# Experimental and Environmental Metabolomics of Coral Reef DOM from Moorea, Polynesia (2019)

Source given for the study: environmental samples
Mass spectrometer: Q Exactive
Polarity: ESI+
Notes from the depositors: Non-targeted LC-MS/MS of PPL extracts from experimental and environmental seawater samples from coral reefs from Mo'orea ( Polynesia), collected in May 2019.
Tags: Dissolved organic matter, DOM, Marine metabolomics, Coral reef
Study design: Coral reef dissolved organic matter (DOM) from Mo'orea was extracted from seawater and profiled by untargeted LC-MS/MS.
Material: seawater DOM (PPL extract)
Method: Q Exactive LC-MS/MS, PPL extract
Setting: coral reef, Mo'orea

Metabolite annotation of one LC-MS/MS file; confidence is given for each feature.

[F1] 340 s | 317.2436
- over 20%: 84.0810 [C5H10N+]	129.1023 [C6H13N2O+]	130.0864 [C6H12NO2+]	147.1128 [C6H15N2O2+]	317.2434 [C16H33N2O4+ (precursor)]
- up to 20%: 81.0700 [C6H9+]	93.0699 [C7H9+]	95.0856 [C7H11+]	97.0649 [C6H9O+]	105.0700 [C8H9+]	107.0856 [C8H11+]	109.0649 [C7H9O+]	111.0805 [C7H11O+]	123.0807 [C8H11O+]	155.0702 [C8H11O3+]	155.0826 [C7H11N2O2+]	157.1012 [C12H13+]	159.1171 [C12H15+]	171.1166 [C13H15+]	257.1364	271.1356	271.1689	275.1755	281.2223 [C16H29N2O2+]	282.1421	299.1675	299.2330 [C16H31N2O3+]	300.1532
-> Ion C16H33N2O4+, likely [M+H]+ of C16H32N2O4; structure open. Confidence 0.93.
Structure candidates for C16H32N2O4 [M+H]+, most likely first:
- 3-hydroxydecanoyl lysine, CCCCCCCC(O)CC(=O)NC(CCCCN)C(=O)O (in silico) 7%
- 3-hydroxyundecanoyl ornithine, CCCCCCCCC(O)CC(=O)NC(CCCN)C(=O)O 7%
- not listed 86%

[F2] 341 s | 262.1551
- over 20%: 120.0557 [C6H6N3+]	262.1556 [C14H20N3O2+ (precursor)]
- up to 20%: 83.0857	107.0856 [C8H11+]	125.0961 [C8H13O+]	216.1020	244.0969
-> Tentative composition C14H20N3O2+. Confidence 0.64.

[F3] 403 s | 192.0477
- over 20%: 134.0185 [C8H6S+•]	174.0373 [C10H8NS+]
- up to 20%: 119.0492 [C8H7O+]	192.0478 [C10H10NOS+ (precursor)]
-> Ion C10H10NOS+, likely [M+H]+ of C10H9NOS; structure open. Confidence 0.96.

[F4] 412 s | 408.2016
- over 20%: 135.0806 [C9H11O+]	209.1169 [C12H17O3+]	223.0967 [C12H15O4+]
- up to 20%: 81.0702	95.0857	99.0442	107.0855	111.0439	119.0856	144.0446	161.0964	187.0966	281.1539	283.1690	299.1643	309.1482	309.1848	313.1442	327.1591 [C20H23O4+]	327.1964	331.1545	345.1699 [C20H25O5+]	355.1537 [C21H23O5+]	355.1914	373.1649 [C21H25O6+]	373.2017	391.1748 [C21H27O7+]	391.2145
-> Ion C21H30NO7+, likely [M+NH4]+ of C21H26O7; structure open. Confidence 0.99.
Structure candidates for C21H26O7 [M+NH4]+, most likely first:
- CC(C)(c1ccc(OCC(O)CO)cc1)c1ccc(OCC(O)C(=O)O)cc1 (in silico) 10%
- not listed 90%

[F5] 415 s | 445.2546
- over 20%: 84.0810 [C5H10N+]	110.0965 [C7H12N+]	154.0864 [C8H12NO2+]	214.1076 [C10H16NO4+]	359.2545 [C18H35N2O5+]
- up to 20%: 81.0701 [C6H9+]	93.0701	95.0491	107.0857	109.0650 [C7H9O+]	123.1171	127.1233	130.0864 [C6H12NO2+]	135.0807	136.0756 [C8H10NO+]	145.1014	156.1025	173.1286 [C8H17N2O2+]	196.0968 [C10H14NO3+]	199.1087	213.1239 [C10H17N2O3+]	259.1293 [C11H19N2O5+]	323.2338 [C18H31N2O3+]	341.2444 [C18H33N2O4+]	367.2235 [C19H31N2O5+]	385.2343 [C19H33N2O6+]	399.2509	409.2407
-> Ion C21H37N2O8+, likely [M+H]+ of C21H36N2O8; structure open. Confidence 0.95.

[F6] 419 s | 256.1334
- over 20%: 91.0543 [C7H7+]	105.0336 [C7H5O+]	117.0699 [C9H9+]	134.0964 [C9H12N+]	221.1176	239.1280	256.1350 [C16H18NO2+ (precursor)]
- up to 20%: 81.0701 [C6H9+]	95.0493 [C6H7O+]	107.0854 [C8H11+]	111.0806 [C7H11O+]	119.0855 [C9H11+]	121.1013 [C9H13+]	123.0806	133.1012 [C10H13+]	147.1168 [C11H15+]	153.0912 [C9H13O2+]	161.0962 [C11H13O+]	175.1119 [C12H15O+]	177.1271	179.1070 [C11H15O2+]	193.1224	203.1069 [C13H15O2+]	220.1420	221.1530	238.1239	238.1526	239.1072 [C16H15O2+]
-> Ion C16H18NO2+, likely [M+H]+ of C16H17NO2; structure open. Confidence 1.00.
Structure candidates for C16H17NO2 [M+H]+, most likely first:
- N-Benzoyl-L-phenylalaninol, O=C(NC(CO)Cc1ccccc1)c1ccccc1 11%
- not listed 89%

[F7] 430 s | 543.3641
- over 20%: 123.1168 [C9H15+]	140.1434 [C9H18N+]	356.2435 [C19H34NO5+]	496.3635	543.3641 [C28H51N2O8+ (precursor)]
- up to 20%: 81.0700 [C6H9+]	83.0493 [C5H7O+]	83.0857 [C6H11+]	84.0809 [C5H10N+]	89.0598	95.0856	107.0853	124.1122	153.0910	212.1647	268.1907
-> Composition C28H51N2O8+; not identified further. Confidence 0.93.

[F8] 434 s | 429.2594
- over 20%: 84.0810 [C5H10N+]	110.0965 [C7H12N+]	154.0864 [C8H12NO2+]	173.1287 [C8H17N2O2+]	213.1237 [C10H17N2O3+]	214.1076 [C10H16NO4+]	259.1292 [C11H19N2O5+]	325.2491 [C18H33N2O3+]	343.2596 [C18H35N2O4+]
- up to 20%: 93.0700	107.0855	112.1122 [C7H14N+]	127.1229 [C7H15N2+]	129.1022 [C6H13N2O+]	130.0864 [C6H12NO2+]	135.1168 [C10H15+]	156.1020 [C8H14NO2+]	170.1538 [C10H20NO+]	172.0973	196.0969 [C10H14NO3+]	241.1198	307.2384 [C18H31N2O2+]	351.2281 [C19H31N2O4+]	369.2397 [C19H33N2O5+]	383.2565	393.2415	411.2518	429.2645 [C21H37N2O7+ (precursor)]
-> Ion C21H37N2O7+, likely [M+H]+ of C21H36N2O7; structure open. Confidence 0.95.

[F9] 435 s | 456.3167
- over 20%: 131.0704 [C6H11O3+]
- up to 20%: 81.0700	89.0598 [C4H9O2+]	95.0857	97.0647	99.0442 [C5H7O2+]	103.0754 [C5H11O2+]	107.0857	109.0648	109.1014	115.0755 [C6H11O2+]	117.0911 [C6H13O2+]	121.1010	123.0808	133.0861 [C6H13O3+]	133.1012	149.0235	149.0964	157.0500	171.0656 [C8H11O4+]	175.1332 [C9H19O3+]	189.1121	207.0654	375.1758	403.1634	403.2166	421.1793	421.2247
-> Ion C21H46NO9+, likely [M+NH4]+ of C21H42O9; structure open. Confidence 0.91.
Structure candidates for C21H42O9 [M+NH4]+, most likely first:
- CC(O)COC(C)COC(C)COC(C)COC(C)COC(C)COC(C)C(=O)O (in silico) 19%
- CC(O)COC(C)COC(C)COC(C)COC(C)COC(C)COCCC(=O)O 8%
- not listed 73%

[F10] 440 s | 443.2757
- over 20%: 84.0810 [C5H10N+]	89.0599 [C4H9O2+]	99.0441 [C5H7O2+]	101.0598 [C5H9O2+]	133.0861 [C6H13O3+]	167.1181 [C9H15N2O+]	168.1021 [C9H14NO2+]	227.1395 [C11H19N2O3+]	228.1234 [C11H18NO4+]	231.1344 [C10H19N2O4+]	273.1446 [C12H21N2O5+]	383.2546 [C20H35N2O5+]	401.2651 [C20H37N2O6+]
- up to 20%: 81.0700 [C6H9+]	87.0442 [C4H7O2+]	95.0855 [C7H11+]	97.0650 [C6H9O+]	99.0805 [C6H11O+]	107.0855 [C8H11+]	117.0911 [C6H13O2+]	130.0865 [C6H12NO2+]	135.1172 [C10H15+]	186.1133 [C9H16NO3+]	210.1131 [C11H16NO3+]	213.1241 [C10H17N2O3+]	257.1136 [C11H17N2O5+]	397.2717	425.2684
-> Ion C22H39N2O7+, likely [M+H]+ of C22H38N2O7; structure open. Confidence 0.85.

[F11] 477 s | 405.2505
- over 20%: 214.1205 [C12H17NNaO+]
- up to 20%: 81.0701	93.0699	95.0494	95.0857	97.0649	105.0701	107.0856 [C8H11+]	109.0650	109.1012	116.0707 [C5H10NO2+]	119.0858	121.1013	123.0808	133.1013	135.0807 [C9H11O+]	145.1015	149.0964	151.0761	159.1171	161.0966	171.1170	187.1122	323.1642	341.1763	369.2068	387.1794	387.2187
-> Composition C24H34N2NaO2+; not identified further. Confidence 0.96.

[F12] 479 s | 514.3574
- over 20%: 131.0704 [C6H11O3+]
- up to 20%: 81.0702	85.0649	99.0442	103.0755 [C5H11O2+]	111.0804	115.0754	117.0911 [C6H13O2+]	123.0802	175.1332 [C9H19O3+]	189.1120 [C9H17O4+]	192.1383
-> Ion C24H52NO10+, likely [M+NH4]+ of C24H48O10; structure open. Confidence 0.95.
Structure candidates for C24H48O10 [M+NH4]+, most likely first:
- CC(O)COC(C)COC(C)COC(C)COC(C)COC(C)COC(C)COC(C)C(=O)O (in silico) 13%
- CC(O)COC(C)COC(C)COC(C)COC(C)COC(C)COC(C)COCCC(=O)O 10%
- CC(O)COC(C)COC(C)COC(C)C(=O)OC(C)COC(C)COC(C)COC(C)CO 4%
- not listed 73%

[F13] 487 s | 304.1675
- over 20%: 175.0156 [C6H8O4P+]	231.0782 [C10H16O4P+]
- up to 20%: 287.1409 [C14H24O4P+]
-> Ion C14H27NO4P+, likely [M+NH4]+ of C14H23O4P; structure open. Confidence 0.97.
Structure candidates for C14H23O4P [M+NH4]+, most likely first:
- dibutyl phenyl phosphate, CCCCOP(=O)(OCCCC)Oc1ccccc1 10%
- (2,4-ditert-butylphenyl) dihydrogen phosphate, CC(C)(C)c1ccc(OP(=O)(O)O)c(C(C)(C)C)c1 9%
- (3,5-ditert-butylphenyl) dihydrogen phosphate, CC(C)(C)c1cc(OP(=O)(O)O)cc(C(C)(C)C)c1 5%
- not listed 76%

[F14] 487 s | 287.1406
- over 20%: 175.0156 [C6H8O4P+]	231.0784 [C10H16O4P+]
- up to 20%: 81.0701	85.0649	93.0700	95.0491	95.0856	107.0857	109.1014	145.1014	147.1169	226.2167	227.1078	227.1440	269.1186	269.1543
-> Ion C14H24O4P+, likely [M+H]+ of C14H23O4P; structure open. Confidence 0.97.
Structure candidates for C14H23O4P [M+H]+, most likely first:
- dibutyl phenyl phosphate, CCCCOP(=O)(OCCCC)Oc1ccccc1 21%
- not listed 79%

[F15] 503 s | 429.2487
- over 20%: 209.1174 [C12H17O3+]	237.1124 [C13H17O4+]	293.1750 [C17H25O4+]	411.2395
- up to 20%: 81.0702	83.0494 [C5H7O+]	93.0701	95.0854 [C7H11+]	97.0651	105.0699	107.0856 [C8H11+]	109.0650	109.1013 [C8H13+]	111.0441	119.0857	121.1012	123.0804	133.1015	135.0809	137.0961	145.1011	153.0546 [C8H9O3+]	163.1118	181.0497 [C9H9O4+]	191.1070 [C12H15O2+]	219.1017 [C13H15O3+]	265.1795	355.1762 [C18H27O7+]
-> Composition C22H37O8+; not identified further. Confidence 0.98.

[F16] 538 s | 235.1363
- over 20%: 105.0005 [C3H5O2S+]	123.0110 [C3H7O3S+]
- up to 20%: 95.0856	107.0854	119.0856	121.1012	133.1011 [C10H13+]	147.1169	159.1169	173.1325	175.1481	179.1065	199.1480	217.1587	235.1334
-> Precursor ion composition C11H23O3S+; no structure assigned.

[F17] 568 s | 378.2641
- over 20%: 91.0543 [C7H7+]	93.0700 [C7H9+]	105.0700 [C8H9+]	117.0699 [C9H9+]	119.0856 [C9H11+]	121.1013 [C9H13+]	131.0856 [C10H11+]	133.1013 [C10H13+]	137.0962	145.1013 [C11H13+]	147.0806	159.1170 [C12H15+]	169.1014 [C13H13+]	187.1120 [C13H15O+]	307.2057 [C22H27O+]	325.2165 [C22H29O2+]	343.2272 [C22H31O3+]
- up to 20%: 81.0701 [C6H9+]	95.0856 [C7H11+]	121.0649	129.0184	129.0700 [C10H9+]	143.0858 [C11H11+]	147.1170 [C11H15+]	155.0858 [C12H11+]	157.1014 [C12H13+]	159.0807	173.1326
-> C22H32O4, [M+NH4]+: Iloprost or an isomer (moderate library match). CC#CCC(C)C(O)C=CC1C(O)CC2CC(=CCCCC(=O)O)CC21

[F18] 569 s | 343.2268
- over 20%: 81.0701 [C6H9+]	91.0543 [C7H7+]	93.0701 [C7H9+]	95.0857 [C7H11+]	105.0701 [C8H9+]	107.0857 [C8H11+]	109.1014 [C8H13+]	117.0701 [C9H9+]	119.0857 [C9H11+]	121.0649 [C8H9O+]	121.1012 [C9H13+]	129.0701 [C10H9+]	131.0857 [C10H11+]	133.1014 [C10H13+]	137.0962 [C9H13O+]	143.0858 [C11H11+]	145.1014 [C11H13+]	147.0806 [C10H11O+]	157.1014 [C12H13+]	159.0808 [C11H11O+]	159.1170 [C12H15+]	169.1013 [C13H13+]	171.1170 [C13H15+]	187.1120 [C13H15O+]	307.2060 [C22H27O+]	325.1803	325.2169 [C22H29O2+]	343.2280 [C22H31O3+ (precursor)]
-> Composition C22H31O3+; not identified further. Confidence 1.00. Co-elutes with F17, which gives this ion as a fragment: possibly formed in the source.

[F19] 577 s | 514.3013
- over 20%: 83.0494 [C5H7O+]	107.0491 [C7H7O+]	163.1118 [C11H15O+]	219.0865 [C9H15O6+]	219.1745 [C15H23O+]	267.1228 [C14H19O5+]	323.1856 [C18H27O5+]	367.1391	423.2017
- up to 20%: 93.0699	101.0234 [C4H5O3+]	101.0598 [C5H9O2+]	105.0700	107.0859	109.1015	119.0705 [C5H11O3+]	119.0856	121.1013	125.0961	149.0598 [C9H9O2+]	159.0806 [C11H11O+]	161.0808 [C7H13O4+]	201.0755 [C9H13O5+]	205.1227 [C13H17O2+]	285.1335 [C14H21O6+]	385.1499 [C18H25O9+]	472.3838	479.2638 [C26H39O8+]
-> Ion C26H44NO9+, likely [M+NH4]+ of C26H40O9; structure open. Confidence 0.97.
Structure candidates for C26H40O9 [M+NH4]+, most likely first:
- CC(C)(C)c1cc(CCC(=O)OCC(CO)(CO)COC(=O)CCC(=O)O)cc(C(C)(C)C)c1O (in silico) 17%
- not listed 83%

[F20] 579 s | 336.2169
- over 20%: 136.0758 [C8H10NO+]	179.0703 [C10H11O3+]	196.0969 [C10H14NO3+]
- up to 20%: 81.0701 [C6H9+]	91.0542 [C7H7+]	95.0856 [C7H11+]	119.0493 [C8H7O+]	121.1011	123.1168 [C9H15+]	137.0598 [C8H9O2+]	147.0441 [C9H7O2+]	245.1539	259.2061	273.1857	276.1959 [C17H26NO2+]	283.1699	301.1803	301.2163	319.1916	319.2274
-> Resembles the [M+H]+ spectrum of Tyr-C9:0 (CCCCCCCCC(=O)NC(Cc1ccc(O)cc1)C(=O)O, m/z 322.2013); the precursor differs by +CH2. So [M+H]+ of C19H29NO4. Most simply one more CH2 (methylated form or homolog), position undetermined. The link is tentative.

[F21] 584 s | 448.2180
- over 20%: 155.0704 [C8H11O3+]	405.2017
- up to 20%: 81.0700	87.0442 [C4H7O2+]	95.0492	95.0856 [C7H11+]	97.0647	99.0440	105.0701	107.0855 [C8H11+]	109.0648	109.1012	119.0855	121.1016 [C9H13+]	123.0804	133.1011	149.0963	157.1011	161.0963	173.0809 [C8H13O4+]	241.1068 [C12H17O5+]	259.1174 [C12H19O6+]	285.2429 [C17H33O3+]	345.1548 [C16H25O8+]	387.1902	395.2224	413.2324	431.1932
-> Ion C20H34NO10+, likely [M+NH4]+ of C20H30O10; structure open. Confidence 0.97.
Structure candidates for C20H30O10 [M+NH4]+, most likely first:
- CC1CC(=O)OC(C)CC(=O)OC(C)CC(=O)OC(C)CC(=O)OC(C)CC(=O)O1 44%
- not listed 56%

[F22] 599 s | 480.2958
- over 20%: 81.0700 [C6H9+]	95.0491 [C6H7O+]	95.0857 [C7H11+]	97.1013 [C7H13+]	107.0857 [C8H11+]	109.0651 [C7H9O+]	109.1013 [C8H13+]	119.0858 [C9H11+]	121.1010 [C9H13+]	125.0962 [C8H13O+]	127.1118 [C8H15O+]	133.1012 [C10H13+]	135.1166 [C10H15+]	143.1067 [C8H15O2+]	145.1009 [C11H13+]	157.1227 [C9H17O2+]	407.1019
- up to 20%: 83.0494 [C5H7O+]	83.0857 [C6H11+]	93.0701 [C7H9+]	105.0697 [C8H9+]	115.0751 [C6H11O2+]	123.0809 [C8H11O+]	131.0851 [C10H11+]	135.0806 [C9H11O+]	149.0966 [C10H13O+]	153.0908 [C9H13O2+]	159.1172 [C12H15+]
-> Composition C26H42NO7+; not identified further. Confidence 0.98.
